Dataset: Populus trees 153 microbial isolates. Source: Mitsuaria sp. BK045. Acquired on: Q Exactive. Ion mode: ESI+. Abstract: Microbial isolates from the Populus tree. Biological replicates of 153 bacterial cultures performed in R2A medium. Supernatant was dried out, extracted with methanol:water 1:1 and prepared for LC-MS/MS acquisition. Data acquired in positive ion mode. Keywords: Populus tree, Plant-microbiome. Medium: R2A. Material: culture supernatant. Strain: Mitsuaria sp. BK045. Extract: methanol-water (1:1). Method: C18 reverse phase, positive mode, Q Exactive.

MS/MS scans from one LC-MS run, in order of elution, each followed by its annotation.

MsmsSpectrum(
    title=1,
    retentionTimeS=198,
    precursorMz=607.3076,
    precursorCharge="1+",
    peakList={377.1460: (100, "C17H21N4O6+"), 120.0809: (90, "C8H10N+"), 120.0445: (53, "C7H6NO+"), 230.0774: (38, "C8H12N3O5+"), 354.2061: (16, "C22H28NO3+"), 378.1480: 15, 233.1647: (12, "C14H21N2O+"), 261.1600: (10, "C15H21N2O2+"), 270.1809: (9, "C13H24N3O3+"), 359.1351: 9, 360.1187: (8, "C17H18N3O6+"), 110.0712: (8, "C5H8N3+"), 137.0710: (8, "C7H9N2O+"), 159.0918: (7, "C10H11N2+"), 130.0498: (6, "C5H8NO3+"), 249.1231: (6, "C13H17N2O3+"), 202.0822: (6, "C7H12N3O4+"), 136.0757: (5, "C8H10NO+"), 342.1080: (5, "C17H16N3O5+"), 337.1808: (4, "C22H25O3+"), 459.0754: 4}
)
Likely formula C28H42N6O9 ([M+H]+, ion C28H43N6O9+).

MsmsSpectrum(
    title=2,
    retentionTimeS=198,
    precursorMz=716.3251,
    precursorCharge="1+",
    peakList={187.1078: (100, "C8H15N2O3+"), 302.1137: (85, "C15H16N3O4+"), 274.1187: (55, "C14H16N3O3+"), 284.1031: (32, "C15H14N3O3+"), 302.1343: (17, "C12H20N3O6+"), 187.0868: (9, "C11H11N2O+"), 213.0871: (8, "C9H13N2O4+"), 415.1976: 8, 303.1174: 8, 185.0921: (7, "C8H13N2O3+"), 143.0453: (7, "C5H7N2O3+"), 130.0652: (5, "C9H8N+"), 132.0809: (5, "C9H10N+"), 275.1225: 5, 256.1081: (5, "C14H14N3O2+"), 188.1111: 5, 530.2249: (4, "C25H32N5O8+")}
)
Likely formula C33H45N7O11 ([M+H]+, ion C33H46N7O11+).

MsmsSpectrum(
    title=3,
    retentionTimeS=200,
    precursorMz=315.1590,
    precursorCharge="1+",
    peakList={161.0962: (100, "C11H13O+"), 251.1429: (82, "C18H19O+"), 195.1168: (81, "C15H15+"), 241.1225: (74, "C16H17O2+"), 157.1014: (53, "C12H13+"), 297.1486: (51, "C19H21O3+"), 269.1537: (50, "C18H21O2+"), 315.1588: (50, "C19H23O4+ precursor"), 213.1276: (46, "C15H17O+"), 145.1012: (46, "C11H13+"), 279.1381: (37, "C19H19O2+"), 223.1482: (37, "C17H19+"), 133.1013: (31, "C10H13+"), 251.1216: 29, 223.1121: (28, "C16H15O+"), 259.1332: (27, "C16H19O3+"), 194.1173: 25, 226.0898: 24, 125.0596: (22, "C7H9O2+"), 171.0805: (21, "C12H11O+"), 133.0648: (20, "C9H9O+"), 201.0908: (20, "C13H13O2+"), 189.0912: (20, "C12H13O2+"), 173.0963: (19, "C12H13O+"), 107.0492: (19, "C7H7O+"), 199.1117: (16, "C14H15O+"), 181.1012: (16, "C14H13+"), 171.1169: (16, "C13H15+"), 156.0477: 15, 109.0648: (15, "C7H9O+"), 253.1586: (15, "C18H21O+"), 183.1167: (15, "C14H15+"), 143.0857: (15, "C11H11+"), 105.0699: (15, "C8H9+"), 138.0372: 15, 143.0703: (15, "C7H11O3+")}
)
The ion is C19H23O4+.

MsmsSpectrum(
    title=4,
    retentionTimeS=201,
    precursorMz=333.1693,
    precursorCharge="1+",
    peakList={161.0962: (100, "C11H13O+"), 195.1169: (87, "C15H15+"), 259.1330: (75, "C16H19O3+"), 145.1012: (68, "C11H13+"), 157.1013: (59, "C12H13+"), 213.1275: (55, "C15H17O+"), 269.1536: (48, "C18H21O2+"), 251.1432: (48, "C18H19O+"), 133.1012: (42, "C10H13+"), 125.0598: (35, "C7H9O2+"), 143.0704: (33, "C7H11O3+"), 241.1225: (30, "C16H17O2+"), 189.0910: (25, "C12H13O2+"), 315.1595: (24, "C19H23O4+"), 197.1327: (24, "C15H17+"), 119.0856: (24, "C9H11+"), 171.0806: (23, "C12H11O+"), 297.1490: (23, "C19H21O3+"), 105.0700: (22, "C8H9+"), 201.0910: (22, "C13H13O2+"), 185.1327: (22, "C14H17+"), 171.1168: (21, "C13H15+"), 183.1171: (20, "C14H15+"), 223.1482: (20, "C17H19+"), 287.1645: (19, "C18H23O3+"), 107.0855: (19, "C8H11+"), 143.0856: (19, "C11H11+"), 131.0856: (18, "C10H11+"), 271.1696: (18, "C18H23O2+"), 207.1016: (16, "C12H15O3+"), 109.0649: (16, "C7H9O+"), 135.0440: (15, "C8H7O2+"), 133.0649: (15, "C9H9O+"), 179.1066: (15, "C11H15O2+"), 223.1121: (14, "C16H15O+"), 173.0962: (14, "C12H13O+")}
)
The ion is C19H25O5+.

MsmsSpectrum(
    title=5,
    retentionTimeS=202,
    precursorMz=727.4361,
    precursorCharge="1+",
    peakList={412.2557: 100, 341.2188: 63, 228.1346: (48, "C10H18N3O3+"), 299.1716: (45, "C13H23N4O4+"), 203.1026: (34, "C8H15N2O4+"), 200.1393: (29, "C9H18N3O2+"), 384.2609: 20, 480.3178: 14, 296.1973: (11, "C15H26N3O3+"), 409.2798: 11, 413.2605: 10, 185.1285: (9, "C9H17N2O2+"), 395.2290: 9, 313.2234: (8, "C15H29N4O3+"), 136.0757: (8, "C8H10NO+"), 367.2341: 8, 324.1914: (8, "C16H26N3O4+"), 525.3394: 8, 298.2124: (8, "C15H28N3O3+"), 173.1287: (8, "C8H17N2O2+"), 342.2217: 7, 316.1873: 7, 497.3435: 7, 253.1911: (6, "C14H25N2O2+"), 120.0811: (4, "C8H10N+")}
)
Likely formula C33H58N8O10 ([M+H]+, ion C33H59N8O10+).

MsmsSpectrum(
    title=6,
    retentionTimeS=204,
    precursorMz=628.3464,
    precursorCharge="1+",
    peakList={302.1502: (100, "C16H20N3O3+"), 228.1345: (37, "C10H18N3O3+"), 303.1537: 12, 205.0973: (8, "C11H13N2O2+"), 401.2186: (7, "C21H29N4O4+"), 327.2032: (5, "C15H27N4O4+"), 211.1078: (4, "C10H15N2O3+")}
)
Likely formula C31H45N7O7 ([M+H]+, ion C31H46N7O7+).
Candidates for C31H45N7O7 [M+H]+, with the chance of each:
CC(C)C(N)C(=O)NC(CCC(N)=O)C(=O)NC(C(=O)N1CCCC1C(=O)NC(Cc1c[nH]c2ccccc12)C(=O)O)C(C)C (in silico) 14%
not listed 86%

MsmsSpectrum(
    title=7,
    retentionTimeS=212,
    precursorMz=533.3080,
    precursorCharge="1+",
    peakList={134.0965: (100, "C9H12N+"), 306.1450: (68, "C15H20N3O4+"), 389.2550: (10, "C21H33N4O3+"), 275.1755: (9, "C16H23N2O2+"), 307.1484: 8, 135.0998: 6, 247.1806: (6, "C15H23N2O+")}
)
Likely formula C26H40N6O6 ([M+H]+, ion C26H41N6O6+).

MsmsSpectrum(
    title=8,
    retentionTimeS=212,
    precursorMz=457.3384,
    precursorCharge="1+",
    peakList={199.1805: (100, "C11H23N2O+"), 227.1756: (88, "C12H23N2O2+"), 213.1599: (88, "C11H21N2O2+"), 231.1705: (76, "C11H23N2O3+"), 185.1649: (60, "C10H21N2O+"), 245.1861: (43, "C12H25N2O3+"), 259.1332: 17, 112.0757: (11, "C6H10NO+"), 326.2436: (10, "C17H32N3O3+"), 134.0963: (10, "C9H12N+"), 225.1599: (10, "C12H21N2O2+"), 281.2222: (9, "C16H29N2O2+"), 132.1019: (6, "C6H14NO2+"), 228.1789: 6, 200.1837: 6, 125.0596: (6, "C7H9O2+"), 253.1548: (5, "C13H21N2O3+"), 214.1628: 5}
)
Likely formula C23H44N4O5 ([M+H]+, ion C23H45N4O5+).

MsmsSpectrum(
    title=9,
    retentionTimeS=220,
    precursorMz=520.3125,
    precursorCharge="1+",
    peakList={276.1346: (100, "C14H18N3O3+"), 120.0809: (84, "C8H10N+"), 165.1024: (45, "C9H13N2O+"), 259.1080: (26, "C14H15N2O3+"), 245.1862: (10, "C12H25N2O3+"), 389.2192: (9, "C20H29N4O4+"), 277.1389: 7, 242.0811: (6, "C14H12NO3+"), 242.1504: (6, "C11H20N3O3+"), 121.0841: 5, 248.1390: (4, "C13H18N3O2+")}
)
Likely formula C26H41N5O6 ([M+H]+, ion C26H42N5O6+).
Candidates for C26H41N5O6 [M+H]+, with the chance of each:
CC(C)CC(NC(=O)C(CC(C)C)NC(=O)C(CCC(N)=O)NC(=O)C(N)Cc1ccccc1)C(=O)O (in silico) 5%
CCC(C)C(NC(=O)C(NC(=O)C(CCC(N)=O)NC(=O)C(N)Cc1ccccc1)C(C)CC)C(=O)O (in silico) 3%
CCC(C)C(NC(=O)C(CCC(N)=O)NC(=O)C(N)Cc1ccccc1)C(=O)NC(CC(C)C)C(=O)O (in silico) 3%
CCC(C)C(NC(=O)C(CC(C)C)NC(=O)C(CCC(N)=O)NC(=O)C(N)Cc1ccccc1)C(=O)O (in silico) 3%
not listed 86%

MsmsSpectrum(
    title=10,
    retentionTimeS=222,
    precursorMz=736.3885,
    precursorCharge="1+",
    peakList={286.1399: (100, "C12H20N3O5+"), 229.1188: (61, "C10H17N2O4+"), 201.1233: (48, "C9H17N2O3+"), 288.1346: (45, "C15H18N3O3+"), 120.0808: (44, "C8H10N+"), 215.1394: (39, "C10H19N2O3+"), 187.1441: (38, "C9H19N2O2+"), 516.2452: 37, 401.2187: 31, 306.1449: (26, "C15H20N3O4+"), 534.2560: (24, "C25H36N5O8+"), 405.2133: 23, 482.2616: 22, 369.1768: 19, 354.2019: (16, "C17H28N3O5+"), 177.1023: (14, "C10H13N2O+"), 433.2076: 13, 249.1230: (13, "C13H17N2O3+"), 344.1969: (13, "C19H26N3O3+"), 601.3325: (13, "C29H49N2O11+"), 488.2509: 12, 203.1385: (11, "C9H19N2O3+"), 489.2342: 11, 287.1427: 11, 304.1869: (11, "C13H26N3O5+"), 197.1281: (10, "C10H17N2O2+"), 205.0970: (9, "C11H13N2O2+"), 506.2614: 9, 312.1548: (9, "C14H22N3O5+"), 629.3281: (9, "C31H45N6O8+"), 388.1865: (8, "C20H26N3O5+"), 356.1977: (8, "C20H26N3O3+"), 231.1124: (8, "C13H15N2O2+"), 373.2238: 7, 342.1664: 7, 498.2339: 7}
)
Likely formula C34H53N7O11 ([M+H]+, ion C34H54N7O11+). Class: Polypeptides.

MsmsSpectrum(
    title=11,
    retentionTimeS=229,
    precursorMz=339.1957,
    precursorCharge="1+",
    peakList={339.1959: (100, "C22H27O3+ precursor"), 183.1170: (48, "C14H15+"), 209.1327: (40, "C16H17+"), 197.1326: (33, "C15H17+"), 195.1169: (30, "C15H15+"), 171.1169: (28, "C13H15+"), 185.1326: (24, "C14H17+"), 321.1852: (18, "C22H25O2+"), 199.1483: (18, "C15H19+"), 141.0547: (16, "C7H9O3+"), 157.1014: (13, "C12H13+"), 169.1013: (10, "C13H13+"), 123.0805: (9, "C8H11O+"), 143.0857: (9, "C11H11+"), 237.1640: (8, "C18H21+"), 145.1013: (8, "C11H13+"), 293.1901: (8, "C21H25O+"), 211.1484: (7, "C16H19+"), 265.1592: (7, "C19H21O+"), 111.0805: (7, "C7H11O+"), 181.1013: (7, "C14H13+"), 295.2059: (6, "C21H27O+"), 159.1169: (6, "C12H15+"), 109.0649: (5, "C7H9O+"), 239.1797: (5, "C18H23+"), 155.0858: (5, "C12H11+"), 275.1799: (5, "C21H23+"), 173.1327: (5, "C13H17+"), 184.1191: 4, 119.0857: (4, "C9H11+"), 303.1746: (4, "C22H23O+"), 210.1370: 4, 107.0857: (4, "C8H11+"), 131.0857: (4, "C10H11+"), 127.0391: (3, "C6H7O3+"), 181.0858: (3, "C10H13O3+")}
)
The ion is C22H27O3+.

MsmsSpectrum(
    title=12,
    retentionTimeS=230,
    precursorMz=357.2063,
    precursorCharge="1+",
    peakList={159.1170: (100, "C12H15+"), 171.1170: (88, "C13H15+"), 173.1326: (86, "C13H17+"), 197.1326: (79, "C15H17+"), 195.1169: (77, "C15H15+"), 209.1327: (77, "C16H17+"), 339.1958: (69, "C22H27O3+"), 183.1171: (54, "C14H15+"), 357.2063: (43, "C22H29O4+ precursor"), 201.1275: (41, "C14H17O+"), 185.1326: (39, "C14H17+"), 199.1482: (34, "C15H19+"), 141.0547: (31, "C7H9O3+"), 321.1851: (23, "C22H25O2+"), 157.1013: (21, "C12H13+"), 237.1639: (19, "C18H21+"), 109.0649: (17, "C7H9O+"), 107.0857: (16, "C8H11+"), 227.1433: (16, "C16H19O+"), 111.0805: (15, "C7H11O+"), 145.1013: (15, "C11H13+"), 131.0856: (15, "C10H11+"), 135.0805: (15, "C9H11O+"), 265.1589: (15, "C19H21O+"), 293.1902: (14, "C21H25O+"), 123.0805: (13, "C8H11O+"), 211.1484: (12, "C16H19+"), 147.1169: (12, "C11H15+"), 181.0861: (12, "C10H13O3+"), 295.2061: (10, "C21H27O+"), 143.0856: (10, "C11H11+"), 121.0649: (10, "C8H9O+"), 187.1119: (10, "C13H15O+"), 169.1014: (9, "C13H13+"), 119.0857: (9, "C9H11+"), 185.0812: (9, "C9H13O4+")}
)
The ion is C22H29O4+.

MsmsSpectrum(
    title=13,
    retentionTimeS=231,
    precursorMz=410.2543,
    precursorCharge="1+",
    peakList={159.1171: (100, "C12H15+"), 183.1170: (65, "C14H15+"), 173.1327: (63, "C13H17+"), 109.0649: (60, "C7H9O+"), 197.1326: (58, "C15H17+"), 209.1328: (58, "C16H17+"), 171.1170: (39, "C13H15+"), 145.1013: (30, "C11H13+"), 157.1015: (28, "C12H13+"), 339.1960: (27, "C22H27O3+"), 201.1275: (27, "C14H17O+"), 155.0704: (27, "C8H11O3+"), 119.0857: (27, "C9H11+"), 131.0856: (25, "C10H11+"), 185.1328: (24, "C14H17+"), 147.1170: (24, "C11H15+"), 195.1170: (22, "C15H15+"), 199.1485: (18, "C15H19+"), 169.1013: (16, "C13H13+"), 107.0856: (15, "C8H11+"), 227.1433: 15, 105.0700: (15, "C8H9+"), 143.0857: (15, "C11H11+"), 265.1590: (14, "C19H21O+"), 123.0805: (14, "C8H11O+"), 141.0547: (13, "C7H9O3+"), 111.0806: (13, "C7H11O+"), 237.1636: 13, 133.1012: (12, "C10H13+"), 135.0807: (10, "C9H11O+"), 327.1967: (9, "C21H27O3+"), 181.1016: (9, "C14H13+"), 155.0859: (9, "C12H11+"), 167.0858: (8, "C13H11+"), 173.0961: (8, "C12H13O+"), 139.0757: (7, "C8H11O2+")}
)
Likely formula C22H32O6 ([M+NH4]+, ion C22H36NO6+).

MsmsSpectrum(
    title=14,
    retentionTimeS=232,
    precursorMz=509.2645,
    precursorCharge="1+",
    peakList={136.0394: (100, "C7H6NO2+"), 356.2224: (61, "C22H30NO3+"), 153.0660: (27, "C7H9N2O2+"), 374.2332: (21, "C22H32NO4+"), 339.1954: (15, "C22H27O3+"), 120.0445: (12, "C7H6NO+"), 183.1167: (10, "C14H15+"), 209.1326: (9, "C16H17+"), 357.2263: 8, 137.0427: 6, 197.1328: (6, "C15H17+"), 123.0806: (6, "C8H11O+"), 159.1170: (5, "C12H15+"), 327.1960: (5, "C21H27O3+"), 141.0547: (5, "C7H9O3+"), 185.1325: (5, "C14H17+"), 195.1171: (4, "C15H15+"), 157.1014: (4, "C12H13+")}
)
Likely formula C29H36N2O6 ([M+H]+, ion C29H37N2O6+).

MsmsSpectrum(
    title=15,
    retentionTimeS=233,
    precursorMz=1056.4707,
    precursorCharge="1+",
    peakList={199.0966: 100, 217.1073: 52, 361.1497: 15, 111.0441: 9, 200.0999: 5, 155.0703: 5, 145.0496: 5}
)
Unassigned.

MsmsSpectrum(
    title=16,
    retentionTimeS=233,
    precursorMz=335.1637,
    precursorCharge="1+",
    peakList={335.1641: (100, "C22H23O3+ precursor"), 209.0963: (21, "C15H13O+"), 317.1540: (19, "C22H21O2+"), 197.0962: (17, "C14H13O+"), 211.1119: (14, "C15H15O+"), 289.1588: (10, "C21H21O+"), 307.1693: (9, "C21H23O2+"), 123.0804: (9, "C8H11O+"), 115.0755: (6, "C6H11O2+"), 113.0597: (5, "C6H9O2+"), 213.0915: (5, "C14H13O2+"), 223.1119: (5, "C16H15O+"), 227.1070: (5, "C15H15O2+"), 251.1430: (5, "C18H19O+"), 101.0598: (5, "C5H9O2+"), 279.1387: (5, "C19H19O2+"), 261.1271: (4, "C19H17O+"), 159.0803: (4, "C11H11O+"), 195.1168: (4, "C15H15+"), 320.1407: (4, "C21H20O3+•"), 185.0960: (3, "C13H13O+"), 239.1067: (3, "C16H15O2+"), 121.0647: (3, "C8H9O+"), 139.0753: (3, "C8H11O2+"), 169.0858: (3, "C9H13O3+"), 125.0596: (3, "C7H9O2+"), 181.1012: (3, "C14H13+"), 193.1012: (3, "C15H13+"), 175.0752: (3, "C11H11O2+"), 111.0802: (3, "C7H11O+"), 291.1743: (3, "C21H23O+"), 318.1574: 3, 137.0597: (3, "C8H9O2+"), 109.0648: (3, "C7H9O+"), 210.1041: (2, "C15H14O+•"), 157.1011: (2, "C12H13+")}
)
The ion is C22H23O3+.

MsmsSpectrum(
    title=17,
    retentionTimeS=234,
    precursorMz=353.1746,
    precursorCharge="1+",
    peakList={197.0961: (100, "C14H13O+"), 353.1749: (78, "C22H25O4+ precursor"), 213.1275: (26, "C15H17O+"), 335.1643: (26, "C22H23O3+"), 211.1118: (21, "C15H15O+"), 141.0546: (21, "C7H9O3+"), 223.1119: (19, "C16H15O+"), 199.1118: (15, "C14H15O+"), 309.1850: (14, "C21H25O2+"), 123.0805: (12, "C8H11O+"), 253.1588: (10, "C18H21O+"), 209.0962: (10, "C15H13O+"), 185.0962: (8, "C13H13O+"), 307.1694: (8, "C21H23O2+"), 198.0998: 7, 187.1118: (7, "C13H15O+"), 251.1432: (6, "C18H19O+"), 225.1276: (6, "C16H17O+"), 121.0648: (6, "C8H9O+"), 159.0806: (5, "C11H11O+"), 279.1382: (5, "C19H19O2+"), 195.1169: (5, "C15H15+"), 145.1012: (5, "C11H13+"), 317.1538: (5, "C22H21O2+"), 173.0962: (5, "C12H13O+"), 325.1800: (5, "C21H25O3+"), 253.1225: (4, "C17H17O2+"), 135.0804: (4, "C9H11O+"), 336.1677: 4}
)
The ion is C22H25O4+.

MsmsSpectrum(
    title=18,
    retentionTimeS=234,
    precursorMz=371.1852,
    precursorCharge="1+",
    peakList={197.0961: (100, "C14H13O+"), 353.1748: (60, "C22H25O4+"), 325.1799: (44, "C21H25O3+"), 141.0546: (41, "C7H9O3+"), 187.1118: (40, "C13H15O+"), 213.1274: (34, "C15H17O+"), 145.1012: (29, "C11H13+"), 211.1118: (28, "C15H15O+"), 371.1854: (26, "C22H27O5+ precursor"), 335.1642: (25, "C22H23O3+"), 123.0804: (24, "C8H11O+"), 173.0962: (23, "C12H13O+"), 223.1118: (23, "C16H15O+"), 199.1117: (22, "C14H15O+"), 195.1168: (21, "C15H15+"), 135.0804: (20, "C9H11O+"), 157.1013: (19, "C12H13+"), 307.1693: (19, "C21H23O2+"), 183.1169: (18, "C14H15+"), 309.1850: (17, "C21H25O2+"), 253.1588: (16, "C18H21O+"), 121.0648: (15, "C8H9O+"), 171.1169: (15, "C13H15+"), 169.1012: (14, "C13H13+"), 229.1224: (14, "C15H17O2+"), 209.0962: (14, "C15H13O+"), 185.0961: (14, "C13H13O+"), 159.1169: (13, "C12H15+"), 159.0805: (13, "C11H11O+"), 354.1782: 12, 201.1274: (12, "C14H17O+"), 185.1325: (12, "C14H17+"), 137.0597: (11, "C8H9O2+"), 251.1431: (11, "C18H19O+"), 197.1323: (11, "C15H17+"), 215.1068: (11, "C14H15O2+")}
)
The ion is C22H27O5+.
